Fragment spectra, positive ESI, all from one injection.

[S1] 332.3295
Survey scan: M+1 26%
65.0374 10 C5H5+
91.0543 76 C7H7+
119.0876 15
145.1028 8
149.0648 16
150.1726 10
171.1043 11
190.0749 7
197.0921 7
240.2674 100 C16H34N+
240.2733 45
241.2737 20
243.2522 10
248.9644 7
281.8083 10
301.1703 13
332.3256 63
332.3329 79 precursor
Interpretation: Benzyl-dimethyl-tetradecylammonium, CCCCCCCCCCCCCC[N+](C)(C)Cc1ccccc1 or a close isomer (C23H42N, [M]+). Class: Benzene and substituted derivatives. Confidence 1.00. Retention 21.3 min. Collision energy 15.
Chance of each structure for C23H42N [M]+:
- Benzyl-dimethyl-tetradecylammonium, CCCCCCCCCCCCCC[N+](C)(C)Cc1ccccc1, p=0.44
- benzyl-ethyl-methyl-tridecylazanium, CCCCCCCCCCCCC[N+](C)(CC)Cc1ccccc1, p=0.07
- other, p=0.49

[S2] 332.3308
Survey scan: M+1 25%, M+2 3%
91.0556 10 C7H7+
103.9293 6
104.0653 6
117.0715 8
119.0900 6
123.1185 6
131.0481 5
143.0607 6
188.8082 11
215.1271 13
240.2669 100 C16H34N+
241.2672 8
241.2755 13
241.8140 14
290.8220 5
298.2732 9
332.3261 34 precursor
332.3327 50 precursor
Interpretation: Benzyl-dimethyl-tetradecylammonium, CCCCCCCCCCCCCC[N+](C)(C)Cc1ccccc1 or a close isomer (C23H42N, [M]+). Class: Benzene and substituted derivatives. Confidence 0.95. Retention 21.5 min. Collision energy 15.
Chance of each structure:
- Benzyl-dimethyl-tetradecylammonium, CCCCCCCCCCCCCC[N+](C)(C)Cc1ccccc1 as [M]+, p=0.44
- N-benzylhexadecan-1-amine, CCCCCCCCCCCCCCCCNCc1ccccc1 as [M+H]+, p=0.07
- other, p=0.49

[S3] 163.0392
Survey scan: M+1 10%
77.0373 39 C6H5+
103.0555 16
103.0939 27
133.0280 65 C8H5O2+
135.0436 100 C8H7O2+
163.0358 22
163.0415 40
Interpretation: The ion is C9H7O3+. Confidence 1.00. Retention 22.3 min. Collision energy 15.
Chance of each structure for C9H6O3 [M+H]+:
- 9,11-dioxatricyclo[6.3.0.03,6]undeca-1(8),2,6-trien-4-one, O=C1Cc2cc3c(cc21)OCO3, p=0.10
- 4-Methylphthalic anhydride, Cc1ccc2c(c1)C(=O)OC2=O, p=0.08
- other, p=0.82

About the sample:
MS platform: Waters SYNAPT G2-S
